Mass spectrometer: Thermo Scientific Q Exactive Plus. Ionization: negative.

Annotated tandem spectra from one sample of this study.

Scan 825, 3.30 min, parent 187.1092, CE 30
add_peak(187.1091, 100.0) [C8H15N2O3- (precursor)]
add_peak(130.0874, 72.0) [C6H12NO2- (loss of C2H3NO)]
add_peak(143.1193, 59.1) [C7H15N2O- (loss of CO2)]
add_peak(159.8790, 52.1)
add_peak(141.8683, 50.4)
add_peak(73.0408, 21.6) [C2H5N2O- (loss of C6H10O2)]
add_peak(99.9260, 17.1)
add_peak(61.9884, 14.3)
add_peak(112.8571, 8.6)
-> Composition C8H15N2O3-; not identified further. Likely class: Carboxylic acids and derivatives. Estimated probability 1.00.

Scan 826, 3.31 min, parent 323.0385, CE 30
add_peak(128.0354, 100.0) [C5H6NO3- (loss of C5H9NO3S2)]
add_peak(162.0232, 66.2) [C5H8NO3S- (loss of C5H7NO3S)]
add_peak(116.0175, 40.5) [C4H6NOS-]
add_peak(193.9950, 33.7) [C5H8NO3S2- (loss of C5H7NO3)]
add_peak(323.0395, 30.6) [C10H15N2O6S2- (precursor)]
add_peak(84.0457, 22.9) [C4H6NO-]
add_peak(64.9526, 14.9) [HS2-]
add_peak(74.0069, 5.9) [C2H4NS-]
add_peak(193.8800, 4.1)
add_peak(196.8469, 4.1)
add_peak(137.8756, 4.0)
add_peak(51.0556, 3.6)
-> Composition C10H15N2O6S2-; not identified further. Likely class: Carboxylic acids and derivatives. Estimated probability 1.00.

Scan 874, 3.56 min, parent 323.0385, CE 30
add_peak(128.0354, 100.0) [C5H6NO3- (loss of C5H9NO3S2)]
add_peak(162.0232, 75.5) [C5H8NO3S- (loss of C5H7NO3S)]
add_peak(116.0176, 53.6) [C4H6NOS-]
add_peak(193.9951, 47.0) [C5H8NO3S2- (loss of C5H7NO3)]
add_peak(323.0379, 40.7) [C10H15N2O6S2- (precursor)]
add_peak(84.0455, 22.5) [C4H6NO-]
add_peak(64.9525, 11.2) [HS2-]
add_peak(74.0071, 6.2) [C2H4NS-]
add_peak(163.0263, 2.6)
add_peak(194.9987, 2.5)
add_peak(92.8660, 1.8)
add_peak(304.0569, 1.8)
add_peak(248.9032, 1.7)
add_peak(110.0012, 1.6)
-> Composition C10H15N2O6S2-; not identified further. Likely class: Carboxylic acids and derivatives. Estimated probability 1.00.

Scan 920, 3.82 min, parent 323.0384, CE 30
add_peak(128.0354, 100.0) [C5H6NO3- (loss of C5H9NO3S2)]
add_peak(162.0232, 67.9) [C5H8NO3S- (loss of C5H7NO3S)]
add_peak(116.0176, 51.3) [C4H6NOS-]
add_peak(193.9953, 41.5) [C5H8NO3S2- (loss of C5H7NO3)]
add_peak(323.0381, 36.3) [C10H15N2O6S2- (precursor)]
add_peak(84.0455, 21.3) [C4H6NO-]
add_peak(64.9526, 12.6) [HS2-]
add_peak(74.0071, 7.3) [C2H4NS-]
add_peak(163.0260, 1.7)
add_peak(129.0387, 1.5)
add_peak(160.0076, 1.0)
-> Composition C10H15N2O6S2-; not identified further. Likely class: Carboxylic acids and derivatives. Estimated probability 1.00.

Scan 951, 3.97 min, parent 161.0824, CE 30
add_peak(161.0821, 100.0) [C7H13O4- (precursor)]
add_peak(85.0296, 65.6) [C4H5O2- (loss of C3H8O2)]
add_peak(101.0245, 36.2) [C4H5O3- (loss of C3H8O)]
add_peak(103.0402, 35.1) [C4H7O3- (loss of C3H6O)]
add_peak(73.0296, 22.3) [C3H5O2- (loss of C4H8O2)]
add_peak(70.0456, 11.5)
add_peak(57.0346, 10.8) [C3H5O- (loss of C4H8O3)]
add_peak(99.0454, 10.3) [C5H7O2- (loss of C2H6O2)]
add_peak(117.0556, 9.0) [C5H9O3- (loss of C2H4O)]
add_peak(59.0140, 6.9) [C2H3O2- (loss of C5H10O2)]
add_peak(107.1408, 5.4)
add_peak(125.0087, 5.2)
-> Composition C7H13O4-; not identified further. Estimated probability 1.00.

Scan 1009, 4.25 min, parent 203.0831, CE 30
add_peak(203.0829, 100.0) [C11H11N2O2- (precursor)]
add_peak(116.0507, 81.2) [C8H6N- (*c1c[nH]c2ccccc12)]
add_peak(74.0249, 31.5) [C2H4NO2- glycinate]
add_peak(72.0094, 25.4) [C2H2NO2- (loss of C9H9N)]
add_peak(142.0661, 21.2) [C10H8N- (loss of CH3NO2)]
add_peak(159.0929, 20.5) [C10H11N2- (loss of CO2)]
add_peak(186.0562, 6.8) [C11H8NO2- (loss of NH3)]
add_peak(142.0570, 3.9)
add_peak(78.9790, 2.8)
-> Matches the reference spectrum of Tryptophan. Formula C11H12N2O2, ion [M-H]-, structure NC(Cc1c[nH]c2ccccc12)C(=O)O. Isomers are not excluded. Compound class: Organoheterocyclic compounds / Indoles and derivatives.

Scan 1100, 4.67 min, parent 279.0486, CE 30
add_peak(150.0053, 100.0) [C4H8NOS2- (loss of C5H7NO3)]
add_peak(116.0176, 68.9) [C4H6NOS- (loss of C5H9NO3S)]
add_peak(64.9526, 60.9) [HS2-]
add_peak(164.0719, 13.0) [C9H10NO2- (loss of H5NO2S2)]
add_peak(261.0889, 9.3)
add_peak(74.0070, 6.9) [C2H4NS-]
add_peak(63.9447, 6.2)
add_peak(279.0492, 6.1) [C9H15N2O4S2- (precursor)]
add_peak(147.0454, 4.3) [C9H7O2- (loss of H8N2O2S2)]
add_peak(126.0430, 3.7)
add_peak(217.1001, 3.4)
add_peak(171.9255, 2.8)
add_peak(113.0359, 2.8)
add_peak(185.0398, 2.8)
-> Ion C9H15N2O4S2-, likely [M-H]- of C9H16N2O4S2; structure open. Likely class: Carboxylic acids and derivatives. Estimated probability 0.98.
Ranked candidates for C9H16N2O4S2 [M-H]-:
- 2-acetamido-3-(2-acetamidoethyldisulfanyl)propanoic acid, CC(=O)NCCSSCC(NC(C)=O)C(=O)O (in silico) 0.15
- CC(=O)NC(CSSCC(N)C(C)=O)C(=O)O (in silico) 0.05
- none of these 0.80

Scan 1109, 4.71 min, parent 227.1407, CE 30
add_peak(227.1405, 100.0) [C11H19N2O3- (precursor)]
add_peak(114.0560, 58.9) [C5H8NO2- (loss of C6H11NO)]
add_peak(82.0663, 17.2) [C5H8N- (loss of C6H11NO3)]
add_peak(183.1140, 14.1) [C9H15N2O2- (loss of C2H4O)]
add_peak(69.0905, 7.0)
add_peak(84.0819, 6.5) [C5H10N- (loss of C6H9NO3)]
add_peak(96.0454, 6.3) [C5H6NO- (loss of C6H13NO2)]
add_peak(112.0764, 6.1) [C6H10NO- (loss of C5H9NO2)]
add_peak(183.1510, 3.5) [C10H19N2O- (loss of CO2)]
add_peak(66.0349, 2.4) [C4H4N- (loss of C7H15NO3)]
add_peak(83.0366, 2.3)
add_peak(124.0729, 2.2)
add_peak(86.0979, 2.0)
add_peak(64.9380, 2.0)
-> Composition C11H19N2O3-; not identified further. Likely class: Carboxylic acids and derivatives. Estimated probability 1.00.

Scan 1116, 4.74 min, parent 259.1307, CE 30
add_peak(128.0355, 100.0) [C5H6NO3- (loss of C6H13NO2)]
add_peak(130.0874, 59.8) [C6H12NO2- (loss of C5H7NO3)]
add_peak(259.1300, 21.1) [C11H19N2O5- (precursor)]
add_peak(241.1199, 20.5) [C11H17N2O4- (loss of H2O)]
add_peak(223.1096, 13.2) [C11H15N2O3- (loss of 2 H2O)]
add_peak(197.1302, 7.9) [C10H17N2O2- (loss of CH2O3)]
add_peak(146.9385, 6.1)
add_peak(239.1149, 3.2)
add_peak(54.0046, 3.0)
-> Composition C11H19N2O5-; not identified further. Likely class: Carboxylic acids and derivatives. Estimated probability 1.00.

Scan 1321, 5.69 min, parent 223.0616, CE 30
add_peak(161.0608, 100.0) [C10H9O2- (loss of CH2O3)]
add_peak(133.0660, 13.8) [C9H9O- (loss of C2H2O4)]
add_peak(85.0295, 13.6) [C4H5O2- (loss of C7H6O3)]
add_peak(146.0374, 8.1)
add_peak(66.0349, 7.2)
add_peak(94.0298, 5.9)
add_peak(93.0344, 5.8) [C6H5O- (loss of C5H6O4)]
add_peak(162.0640, 4.7)
add_peak(165.0198, 3.7)
add_peak(121.0296, 3.5)
add_peak(160.0530, 3.2)
add_peak(178.8241, 2.2)
add_peak(119.0499, 1.9)
-> Ion C11H11O5-, likely [M-H]- of C11H12O5; structure open. Estimated probability 0.98.

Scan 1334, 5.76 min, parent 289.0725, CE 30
add_peak(271.0614, 100.0) [C15H11O5- (loss of H2O)]
add_peak(137.0244, 73.9) [C7H5O3- (loss of C8H8O3)]
add_peak(125.0245, 67.6) [C6H5O3- (loss of C9H8O3)]
add_peak(164.0116, 40.4)
add_peak(195.0305, 32.7) [C9H7O5- (loss of C6H6O)]
add_peak(289.0720, 29.9) [C15H13O6- (precursor)]
add_peak(165.0193, 17.5) [C8H5O4- (loss of C7H8O2)]
add_peak(93.0346, 14.6) [C6H5O- (loss of C9H8O5)]
add_peak(133.0295, 12.7) [C8H5O2- (loss of C7H8O4)]
add_peak(228.0429, 12.5) [C13H8O4-•]
add_peak(109.0295, 11.7) [C6H5O2- (loss of C9H8O4)]
add_peak(203.0720, 11.4) [C12H11O3- (loss of C3H2O3)]
add_peak(151.0399, 10.7) [C8H7O3- (loss of C7H6O3)]
add_peak(185.0609, 7.6) [C12H9O2- (loss of C3H4O4)]
-> Ion C15H13O6-, likely [M-H]- of C15H14O6; structure open. Estimated probability 0.99.
Ranked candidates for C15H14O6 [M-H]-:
- 2-(4-hydroxyphenyl)-2,4-dihydrochromene-3,3,5,7-tetrol, Oc1ccc(C2Oc3cc(O)cc(O)c3CC2(O)O)cc1 0.06
- Oc1ccc(C2(O)Oc3cc(O)cc(O)c3CC2O)cc1 (in silico) 0.05
- Leucopelargonidin, Oc1ccc(C2Oc3cc(O)cc(O)c3C(O)C2O)cc1 0.05
- 3-(4-hydroxyphenyl)-2,4-dihydrochromene-2,3,5,7-tetrol, Oc1ccc(C2(O)Cc3c(O)cc(O)cc3OC2O)cc1 0.03
- none of these 0.81

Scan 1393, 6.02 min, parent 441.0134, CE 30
add_peak(395.0072, 100.0) [C12H18Cl3O8- (loss of CH2O2)]
add_peak(75.0090, 19.0) [C2H3O3-]
add_peak(359.0341, 16.1)
add_peak(339.1673, 15.0)
add_peak(383.1940, 14.7)
add_peak(72.9927, 10.2) [C2HO3-]
add_peak(101.0246, 7.5) [C4H5O3-]
add_peak(251.8298, 6.9)
add_peak(105.9876, 6.7)
add_peak(129.1258, 6.6)
-> Composition C13H20Cl3O10-; not identified further. Likely class: Organooxygen compounds. Estimated probability 0.98.

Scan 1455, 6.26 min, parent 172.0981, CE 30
add_peak(130.0872, 100.0) [C6H12NO2- (loss of C2H2O)]
add_peak(172.0978, 28.2) [C8H14NO3- (precursor)]
add_peak(128.1082, 10.7) [C7H14NO- (loss of CO2)]
add_peak(89.0480, 2.5)
add_peak(88.0406, 2.5)
add_peak(136.1254, 2.4)
add_peak(77.0377, 2.3)
-> Ion C8H14NO3-, likely [M-H]- of C8H15NO3; structure open. Likely class: Carboxylic acids and derivatives. Estimated probability 0.99.
Ranked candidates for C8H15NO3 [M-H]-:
- N-acetyl-l-leucine, CC(=O)NC(CC(C)C)C(=O)O 0.31
- N-Acetyl-allo-isoleucine, CCC(C)C(NC(C)=O)C(=O)O 0.07
- N-acetyl-d-norleucine, CCCCC(NC(C)=O)C(=O)O 0.04
- none of these 0.58

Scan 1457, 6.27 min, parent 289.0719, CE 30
add_peak(271.0612, 100.0) [C15H11O5- (loss of H2O)]
add_peak(137.0243, 77.5) [C7H5O3- (loss of C8H8O3)]
add_peak(125.0243, 50.1) [C6H5O3- (loss of C9H8O3)]
add_peak(289.0726, 38.1) [C15H13O6- (precursor)]
add_peak(164.0116, 29.6)
add_peak(195.0299, 28.7) [C9H7O5- (loss of C6H6O)]
add_peak(165.0195, 15.0) [C8H5O4- (loss of C7H8O2)]
add_peak(203.0714, 14.9) [C12H11O3- (loss of C3H2O3)]
add_peak(93.0345, 14.6) [C6H5O- (loss of C9H8O5)]
add_peak(133.0297, 11.2) [C8H5O2- (loss of C7H8O4)]
add_peak(228.0439, 10.9)
add_peak(185.0608, 10.3) [C12H9O2- (loss of C3H4O4)]
add_peak(109.0293, 9.1) [C6H5O2- (loss of C9H8O4)]
add_peak(161.0278, 8.1)
-> Ion C15H13O6-, likely [M-H]- of C15H14O6; structure open. Estimated probability 0.99.
Ranked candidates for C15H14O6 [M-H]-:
- 2-(4-hydroxyphenyl)-2,4-dihydrochromene-3,3,5,7-tetrol, Oc1ccc(C2Oc3cc(O)cc(O)c3CC2(O)O)cc1 0.06
- Oc1ccc(C2(O)Oc3cc(O)cc(O)c3CC2O)cc1 (in silico) 0.05
- Leucopelargonidin, Oc1ccc(C2Oc3cc(O)cc(O)c3C(O)C2O)cc1 0.05
- 3-(4-hydroxyphenyl)-2,4-dihydrochromene-2,3,5,7-tetrol, Oc1ccc(C2(O)Cc3c(O)cc(O)cc3OC2O)cc1 0.03
- none of these 0.81

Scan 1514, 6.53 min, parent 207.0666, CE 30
add_peak(163.0764, 100.0) [C10H11O2- (loss of CO2)]
add_peak(207.0662, 93.2) [C11H11O4- (precursor)]
add_peak(162.9833, 27.1)
add_peak(103.9202, 26.2)
add_peak(123.9465, 17.3)
add_peak(107.0502, 14.2) [C7H7O- (loss of C4H4O3)]
add_peak(61.9882, 10.8)
add_peak(87.9253, 10.7)
add_peak(118.9933, 9.2)
add_peak(99.0089, 8.7) [C4H3O3- (loss of C7H8O)]
add_peak(189.0569, 8.3)
add_peak(179.9357, 7.7)
add_peak(114.0351, 6.9)
add_peak(193.1484, 6.8)
-> Composition C11H11O4-; not identified further. Estimated probability 1.00.

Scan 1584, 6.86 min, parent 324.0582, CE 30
add_peak(162.0230, 100.0) [C5H8NO3S- (loss of C6H10O3S)]
add_peak(324.0585, 21.4) [C11H18NO6S2- (precursor)]
add_peak(143.0176, 19.7) [C6H7O2S- (loss of C5H11NO4S)]
add_peak(84.0454, 10.1) [C4H6NO-]
add_peak(72.9931, 6.9) [C2HO3-]
add_peak(163.0438, 5.1) [C6H11O3S- (loss of C5H7NO3S)]
add_peak(195.0150, 5.0) [C6H11O3S2- (loss of C5H7NO3)]
add_peak(160.8421, 4.9)
add_peak(99.0273, 3.7)
add_peak(147.0450, 3.6)
add_peak(161.0279, 3.6)
add_peak(128.0351, 2.5)
add_peak(163.8048, 2.2)
add_peak(116.0175, 2.1)
-> Ion C11H18NO6S2-, likely [M-H]- of C11H19NO6S2; structure open. Likely class: Carboxylic acids and derivatives. Estimated probability 0.99.

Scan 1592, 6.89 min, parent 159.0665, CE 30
add_peak(115.0763, 100.0) [C6H11O2- (loss of CO2)]
add_peak(159.0663, 60.0) [C7H11O4- (precursor)]
add_peak(121.0295, 15.0)
add_peak(130.9837, 14.5)
add_peak(70.0114, 11.6)
add_peak(74.9066, 8.0)
-> Composition C7H11O4-; not identified further. Estimated probability 1.00.

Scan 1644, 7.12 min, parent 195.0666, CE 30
add_peak(195.0663, 100.0) [C10H11O4- (precursor)]
add_peak(151.0764, 49.9) [C9H11O2- (loss of CO2)]
add_peak(160.8421, 24.9)
add_peak(103.9203, 18.5)
add_peak(107.0864, 13.5) [C8H11- (loss of C2O4)]
add_peak(149.9124, 6.4)
add_peak(99.0451, 5.2) [C5H7O2- (loss of C5H4O2)]
add_peak(135.0459, 4.6) [C8H7O2- (loss of C2H4O2)]
add_peak(61.9883, 4.3)
add_peak(136.0525, 4.3)
add_peak(145.9852, 3.5)
add_peak(130.8750, 3.5)
add_peak(98.9195, 3.4)
add_peak(53.0768, 3.2)
-> Ion C10H11O4-, likely [M-H]- of C10H12O4; structure open. Estimated probability 0.94.

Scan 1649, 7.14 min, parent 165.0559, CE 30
add_peak(121.0658, 100.0) [C8H9O- (loss of CO2)]
add_peak(119.0501, 74.1) [C8H7O- (loss of CH2O2)]
add_peak(147.0452, 70.6) [C9H7O2- (loss of H2O)]
add_peak(165.0556, 55.6) [C9H9O3- (precursor)]
add_peak(72.9931, 12.1) [C2HO3- (loss of C7H8)]
add_peak(121.0294, 7.1) [C7H5O2- (loss of C2H4O)]
add_peak(122.0690, 4.4)
add_peak(96.9694, 3.8)
add_peak(148.0487, 2.5)
add_peak(107.0503, 1.9)
add_peak(106.0429, 1.9)
add_peak(107.9690, 1.7)
add_peak(55.9067, 1.4)
add_peak(162.9100, 1.4)
-> Composition C9H9O3-; not identified further. Estimated probability 1.00.

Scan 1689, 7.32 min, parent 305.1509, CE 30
add_peak(136.0765, 100.0) [C8H10NO- (loss of C8H11NO3)]
add_peak(168.0663, 35.3) [C8H10NO3- (loss of C8H11NO)]
add_peak(180.0664, 29.5) [C9H10NO3- (loss of C7H11NO)]
add_peak(124.0767, 27.4) [C7H10NO- (loss of C9H11NO3)]
add_peak(305.1510, 19.0) [C16H21N2O4- (precursor)]
add_peak(59.0138, 4.1) [C2H3O2-]
add_peak(108.0455, 4.0)
add_peak(137.0801, 3.4)
add_peak(178.8414, 1.9)
add_peak(132.9454, 1.9)
add_peak(83.0365, 1.9)
add_peak(167.8200, 1.8)
-> Composition C16H21N2O4-; not identified further. Estimated probability 0.91.

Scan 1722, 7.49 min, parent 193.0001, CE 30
add_peak(72.9931, 100.0) [C2HO3- (loss of C4H8S2)]
add_peak(64.9525, 20.3) [HS2- (loss of C6H8O3)]
add_peak(193.0004, 19.5) [C6H9O3S2- (precursor)]
add_peak(141.0018, 16.0) [C6H5O2S- (loss of H4OS)]
add_peak(129.0018, 15.2) [C5H5O2S- (loss of CH4OS)]
add_peak(159.0127, 14.4) [C6H7O3S- (loss of H2S)]
add_peak(90.9336, 12.6)
add_peak(134.0370, 12.2)
add_peak(147.0117, 7.6) [C5H7O3S- (loss of CH2S)]
add_peak(178.0275, 6.8)
add_peak(111.1424, 5.3)
add_peak(82.9417, 5.0)
add_peak(128.1355, 4.9)
-> Level 4: C6H10O3S2 | [M-H]-.

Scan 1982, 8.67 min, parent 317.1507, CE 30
add_peak(317.1506, 100.0) [C17H21N2O4- (precursor)]
add_peak(120.0817, 24.5) [C8H10N- (loss of C9H11NO4)]
add_peak(148.0765, 16.8) [C9H10NO- (loss of C8H11NO3)]
add_peak(124.0766, 13.0) [C7H10NO- (loss of C10H11NO3)]
add_peak(193.0740, 11.1) [C10H11NO3-•]
add_peak(164.0716, 6.5) [C9H10NO2- (loss of C8H11NO2)]
add_peak(225.0646, 4.8)
add_peak(150.0921, 3.3) [C9H12NO- (loss of C8H9NO3)]
add_peak(289.1558, 2.8) [C16H21N2O3- (loss of CO)]
add_peak(152.0713, 2.3) [C8H10NO2- (loss of C9H11NO2)]
add_peak(122.0607, 1.9) [C7H8NO- (loss of C10H13NO3)]
add_peak(132.0814, 1.8) [C9H10N- (loss of C8H11NO4)]
add_peak(198.8175, 1.4)
add_peak(229.1357, 1.3)
-> Ion C17H21N2O4-, likely [M-H]- of C17H22N2O4; structure open. Estimated probability 0.74.

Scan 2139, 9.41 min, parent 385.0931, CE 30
add_peak(193.0504, 100.0) [C10H9O4- (loss of C10H8O4)]
add_peak(178.0270, 20.0) [C9H6O4-•]
add_peak(134.0372, 14.2) [C8H6O2-•]
add_peak(149.0610, 11.0) [C9H9O2-]
add_peak(313.1096, 4.1)
add_peak(194.0541, 4.1)
add_peak(298.0845, 4.1)
add_peak(385.0924, 3.0) [C20H17O8- (precursor)]
add_peak(137.0241, 2.5)
add_peak(283.0622, 2.1)
add_peak(341.1028, 2.0)
add_peak(193.0247, 1.8)
add_peak(239.0710, 1.5)
add_peak(193.0765, 1.3)
-> Ion C20H17O8-, likely [M-H]- of C20H18O8; structure open. Estimated probability 0.96.
Ranked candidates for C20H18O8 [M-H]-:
- COc1cc(C=C(Oc2ccc(C=CC(=O)O)cc2OC)C(=O)O)ccc1O 0.19
- COc1ccc(C=C(Oc2ccc(C=CC(=O)O)cc2OC)C(=O)O)cc1O 0.05
- none of these 0.76

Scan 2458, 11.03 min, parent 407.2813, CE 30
add_peak(407.2812, 100.0) [C24H39O5- (precursor)]
add_peak(59.0140, 22.3) [C2H3O2-]
add_peak(343.2657, 1.8)
add_peak(345.2449, 1.7)
add_peak(329.2494, 1.1) [C22H33O2- (loss of C2H6O3)]
add_peak(325.2544, 1.0) [C23H33O- (loss of CH6O4)]
add_peak(371.2604, 0.8)
add_peak(94.0825, 0.7)
add_peak(402.8937, 0.6)
add_peak(68.9893, 0.6)
-> Composition C24H39O5-; not identified further. Likely class: Steroids and steroid derivatives. Estimated probability 1.00.

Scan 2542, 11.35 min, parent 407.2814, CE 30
add_peak(407.2811, 100.0) [C24H39O5- (precursor)]
add_peak(361.2761, 4.0) [C23H37O3- (loss of CH2O2)]
add_peak(69.0348, 1.8) [C4H5O-]
add_peak(381.3018, 1.5)
add_peak(359.2600, 1.3) [C23H35O3- (loss of CH4O2)]
add_peak(68.0050, 1.1)
add_peak(343.2653, 1.1) [C23H35O2- (loss of CH2O2 + H2O)]
add_peak(363.2908, 1.0) [C23H39O3- (loss of CO2)]
add_peak(341.2491, 0.7) [C23H33O2- (loss of CH6O3)]
add_peak(371.2604, 0.5) [C24H35O3- (loss of 2 H2O)]
-> Composition C24H39O5-; not identified further. Likely class: Steroids and steroid derivatives. Estimated probability 1.00.

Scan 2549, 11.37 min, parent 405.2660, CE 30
add_peak(405.2655, 100.0) [C24H37O5- (precursor)]
add_peak(289.2174, 4.3) [C19H29O2- (loss of C5H8O3)]
add_peak(343.2645, 1.3) [C23H35O2- (loss of CH2O3)]
add_peak(361.2767, 1.0)
add_peak(151.1129, 1.0) [C10H15O-]
add_peak(369.2450, 0.8)
add_peak(69.0347, 0.7) [C4H5O-]
add_peak(153.1282, 0.7) [C10H17O-]
add_peak(387.2499, 0.7)
add_peak(225.1905, 0.6)
-> Composition C24H37O5-; not identified further. Estimated probability 0.97.

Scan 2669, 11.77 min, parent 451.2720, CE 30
add_peak(405.2658, 100.0) [C24H37O5- (loss of CH2O2)]
add_peak(406.2694, 9.9)
add_peak(343.2657, 2.1)
add_peak(289.2187, 1.6)
add_peak(379.2864, 1.5)
add_peak(361.2765, 1.0)
-> Composition C25H39O7-; not identified further. Likely class: Steroids and steroid derivatives. Estimated probability 1.00.

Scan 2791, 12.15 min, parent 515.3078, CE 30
add_peak(515.3072, 100.0) [C27H47O7S- (precursor)]
add_peak(96.9605, 19.1) [HO4S-]
add_peak(68.0113, 1.2)
add_peak(128.8283, 0.6)
-> Ion C27H47O7S-, likely [M-H]- of C27H48O7S; structure open. Likely class: Steroids and steroid derivatives. Estimated probability 0.93.
Ranked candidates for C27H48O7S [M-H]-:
- CC(CO)CCCC(C)C1CCC2C3C(O)CC4C(O)C(OS(=O)(=O)O)CCC4(C)C3CCC12C 0.15
- CC(CCCC(C)C1CCC2C3C(O)CC4C(O)C(O)CCC4(C)C3CCC12C)COS(=O)(=O)O 0.11
- CC(C)C(CCC(C)C1CC(O)C2C3CC(O)C4CC(O)CCC4(C)C3CCC12C)OS(=O)(=O)O 0.06
- CC(CCCC(C)C1CCC2C1(C)CCC1C3(C)CCC(O)CC3CC(O)C12O)COS(=O)(=O)O 0.04
- none of these 0.64

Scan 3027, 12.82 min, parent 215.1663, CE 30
add_peak(59.0141, 100.0) [C2H3O2- (loss of C10H20O)]
add_peak(215.1662, 40.5) [C12H23O3- (precursor)]
add_peak(186.8986, 22.4)
add_peak(122.8946, 17.8)
add_peak(170.9422, 9.5)
add_peak(144.0090, 9.0)
add_peak(168.0642, 7.4)
-> Composition C12H23O3-; not identified further. Estimated probability 1.00.

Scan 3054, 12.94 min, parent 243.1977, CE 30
add_peak(243.1973, 100.0) [C14H27O3- (precursor)]
add_peak(197.1915, 12.2) [C13H25O- (loss of CH2O2)]
add_peak(85.0659, 8.9) [C5H9O- (loss of C9H18O2)]
add_peak(141.1290, 7.2) [C9H17O- (loss of C5H10O2)]
add_peak(131.9307, 3.1)
add_peak(241.1820, 2.1)
add_peak(84.9909, 1.9)
-> Composition C14H27O3-; not identified further. Likely class: Fatty Acyls. Estimated probability 1.00.

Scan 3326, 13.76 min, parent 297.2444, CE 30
add_peak(297.2441, 100.0) [C18H33O3- (precursor)]
add_peak(141.1290, 11.6) [C9H17O- (loss of C9H16O2)]
add_peak(185.1189, 10.4) [C10H17O3- (loss of C8H16)]
add_peak(145.9833, 6.0)
add_peak(251.2382, 5.6) [C17H31O- (loss of CH2O2)]
add_peak(56.9958, 3.7)
add_peak(141.9599, 3.4)
add_peak(124.0016, 3.4)
add_peak(185.9499, 3.1)
add_peak(155.1447, 2.4) [C10H19O- (loss of C8H14O2)]
add_peak(139.1131, 2.1) [C9H15O- (loss of C9H18O2)]
add_peak(211.2068, 1.8) [C14H27O- (loss of C4H6O2)]
add_peak(279.2337, 1.7) [C18H31O2- (loss of H2O)]
add_peak(155.1084, 1.5) [C9H15O2- (loss of C9H18O)]
-> Composition C18H33O3-; not identified further. Likely class: Fatty Acyls. Estimated probability 1.00.

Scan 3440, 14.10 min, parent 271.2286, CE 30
add_peak(59.0140, 100.0) [C2H3O2-]
add_peak(271.2283, 81.7) [C16H31O3- (precursor)]
add_peak(180.9475, 7.8)
add_peak(99.9261, 4.0)
add_peak(224.9376, 3.6)
add_peak(115.9212, 1.3)
add_peak(84.0090, 1.3)
-> Composition C16H31O3-; not identified further. Likely class: Fatty Acyls. Estimated probability 0.99.
